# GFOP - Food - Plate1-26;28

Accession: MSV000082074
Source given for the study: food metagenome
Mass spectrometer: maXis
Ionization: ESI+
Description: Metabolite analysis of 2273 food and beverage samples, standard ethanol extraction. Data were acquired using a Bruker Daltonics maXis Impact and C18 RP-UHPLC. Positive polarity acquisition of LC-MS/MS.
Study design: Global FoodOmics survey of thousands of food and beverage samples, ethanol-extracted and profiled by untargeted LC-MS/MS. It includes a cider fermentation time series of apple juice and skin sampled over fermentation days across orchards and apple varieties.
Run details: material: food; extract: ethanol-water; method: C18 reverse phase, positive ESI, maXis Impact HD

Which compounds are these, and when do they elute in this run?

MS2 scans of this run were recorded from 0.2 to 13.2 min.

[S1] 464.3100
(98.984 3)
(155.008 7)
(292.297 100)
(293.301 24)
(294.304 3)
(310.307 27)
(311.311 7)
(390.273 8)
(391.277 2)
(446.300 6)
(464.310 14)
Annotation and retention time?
Likely formula C23H46NO6P ([M+H]+, ion C23H47NO6P+). Likely class: Glycerophospholipids. tR 437 s.
Chance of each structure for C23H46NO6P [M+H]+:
  CCCCCC=CCC=CCCCCCCCCNCCOP(=O)(O)OCC(O)CO (in silico) 14%
  not listed 86%

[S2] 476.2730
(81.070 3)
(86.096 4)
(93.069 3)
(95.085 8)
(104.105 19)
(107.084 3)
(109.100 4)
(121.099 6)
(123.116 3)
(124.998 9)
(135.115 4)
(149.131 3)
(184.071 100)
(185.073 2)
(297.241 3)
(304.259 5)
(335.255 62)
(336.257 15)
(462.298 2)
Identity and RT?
Ion formula C23H43NO7P+; adduct and structure open. tR 383 s.

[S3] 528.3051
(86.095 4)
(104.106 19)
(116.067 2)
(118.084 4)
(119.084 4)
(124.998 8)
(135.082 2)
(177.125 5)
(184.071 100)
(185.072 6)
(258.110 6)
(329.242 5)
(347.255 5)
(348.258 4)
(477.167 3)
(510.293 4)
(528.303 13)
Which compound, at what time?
Level 3: LPC 19:5 | C27H46NO7P | [M+H]+. tR 377 s.

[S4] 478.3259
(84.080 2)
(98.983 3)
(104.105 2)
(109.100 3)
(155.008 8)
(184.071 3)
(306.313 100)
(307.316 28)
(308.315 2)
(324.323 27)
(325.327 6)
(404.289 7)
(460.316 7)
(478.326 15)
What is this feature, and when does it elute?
Lipid LPE O-19:2 (C24H48NO6P, [M+H]+); chains and positions are not fixed. tR 458 s.

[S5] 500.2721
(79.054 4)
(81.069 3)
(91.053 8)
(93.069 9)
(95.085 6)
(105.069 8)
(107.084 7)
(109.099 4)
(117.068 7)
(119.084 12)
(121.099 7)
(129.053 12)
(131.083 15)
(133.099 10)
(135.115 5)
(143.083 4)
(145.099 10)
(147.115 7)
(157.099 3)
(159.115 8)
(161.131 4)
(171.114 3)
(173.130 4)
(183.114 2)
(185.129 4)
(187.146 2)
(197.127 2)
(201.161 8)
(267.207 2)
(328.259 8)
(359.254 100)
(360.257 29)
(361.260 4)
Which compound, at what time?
Level 3: LPE 20:5 | C25H42NO7P | [M+H]+. Double-bond position and branching are not determined. tR 384 s.

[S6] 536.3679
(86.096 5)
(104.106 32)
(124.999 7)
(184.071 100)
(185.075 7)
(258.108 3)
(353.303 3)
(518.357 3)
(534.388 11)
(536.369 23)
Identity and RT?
Lipid: LPC 19:1 (C27H54NO7P, [M+H]+). tR 452 s.

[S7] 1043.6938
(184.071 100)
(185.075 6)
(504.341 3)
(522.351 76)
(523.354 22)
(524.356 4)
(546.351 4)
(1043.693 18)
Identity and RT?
Ion formula C52H105N2O14P2+; adduct and structure open. Likely class: Glycerophospholipids. tR 425 s.

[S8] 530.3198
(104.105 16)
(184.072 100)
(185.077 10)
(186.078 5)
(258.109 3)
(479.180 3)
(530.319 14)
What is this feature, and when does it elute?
Lipid: LPC 19:4 (C27H48NO7P, [M+H]+). tR 395 s.

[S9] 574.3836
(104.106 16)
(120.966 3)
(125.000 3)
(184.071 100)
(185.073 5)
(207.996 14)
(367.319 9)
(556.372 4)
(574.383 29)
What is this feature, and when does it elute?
lysophosphatidylcholine; LPC 22:3; C30H56NO7P; [M+H]+. tR 454 s.

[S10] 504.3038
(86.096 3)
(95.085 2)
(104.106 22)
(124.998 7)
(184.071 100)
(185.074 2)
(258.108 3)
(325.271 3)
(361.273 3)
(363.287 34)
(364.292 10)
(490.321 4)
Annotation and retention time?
Ion formula C25H47NO7P+; adduct and structure open. Likely class: Glycerophospholipids. tR 415 s.

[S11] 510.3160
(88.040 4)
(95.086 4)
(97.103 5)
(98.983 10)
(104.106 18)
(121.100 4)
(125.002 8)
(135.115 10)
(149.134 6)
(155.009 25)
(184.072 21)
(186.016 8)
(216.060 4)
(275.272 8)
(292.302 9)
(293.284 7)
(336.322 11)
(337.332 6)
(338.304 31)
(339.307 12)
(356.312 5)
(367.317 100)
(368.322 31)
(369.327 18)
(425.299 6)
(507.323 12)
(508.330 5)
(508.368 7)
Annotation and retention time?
Likely formula C24H48NO8P ([M+H]+, ion C24H49NO8P+). tR 456 s.

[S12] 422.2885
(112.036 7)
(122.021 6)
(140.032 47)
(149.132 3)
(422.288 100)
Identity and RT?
Ion formula C24H40NO5+; adduct and structure open. Likely class: Benzene and substituted derivatives. tR 443 s.
Chance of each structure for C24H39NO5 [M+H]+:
  18-(4-nitrophenoxy)octadecanoic acid, O=C(O)CCCCCCCCCCCCCCCCCOc1ccc([N+](=O)[O-])cc1 13%
  not listed 87%

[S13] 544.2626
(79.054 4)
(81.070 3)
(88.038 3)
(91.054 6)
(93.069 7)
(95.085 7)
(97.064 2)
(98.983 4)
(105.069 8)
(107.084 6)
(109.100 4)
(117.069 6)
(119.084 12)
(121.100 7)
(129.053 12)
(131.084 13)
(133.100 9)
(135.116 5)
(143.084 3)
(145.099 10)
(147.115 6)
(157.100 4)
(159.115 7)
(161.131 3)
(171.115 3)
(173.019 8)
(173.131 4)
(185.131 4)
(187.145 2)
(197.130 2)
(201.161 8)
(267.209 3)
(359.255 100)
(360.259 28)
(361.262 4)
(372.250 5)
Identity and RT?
Ion formula C26H43NO9P+; adduct and structure open. tR 378 s.

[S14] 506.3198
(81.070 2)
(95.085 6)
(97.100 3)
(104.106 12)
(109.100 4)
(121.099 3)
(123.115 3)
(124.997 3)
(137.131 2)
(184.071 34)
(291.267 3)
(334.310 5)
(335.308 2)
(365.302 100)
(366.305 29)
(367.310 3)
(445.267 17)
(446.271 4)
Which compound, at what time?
Ion formula C25H49NO7P+; adduct and structure open. tR 434 s.

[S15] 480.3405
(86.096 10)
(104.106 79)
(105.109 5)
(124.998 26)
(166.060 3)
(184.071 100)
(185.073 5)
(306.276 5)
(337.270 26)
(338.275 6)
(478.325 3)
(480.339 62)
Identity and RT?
Likely formula C24H50NO6P ([M+H]+, ion C24H51NO6P+). tR 405 s.

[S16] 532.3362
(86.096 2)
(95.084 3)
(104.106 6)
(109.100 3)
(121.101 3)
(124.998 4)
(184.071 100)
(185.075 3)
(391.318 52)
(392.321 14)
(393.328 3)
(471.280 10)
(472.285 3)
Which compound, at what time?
Ion formula C27H51NO7P+; adduct and structure open. Likely class: Glycerophospholipids. tR 446 s.

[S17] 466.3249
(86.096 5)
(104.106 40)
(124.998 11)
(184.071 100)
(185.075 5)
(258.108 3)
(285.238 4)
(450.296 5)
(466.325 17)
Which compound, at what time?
Likely formula C23H48NO6P ([M+H]+, ion C23H49NO6P+). Likely class: Glycerophospholipids. tR 383 s.
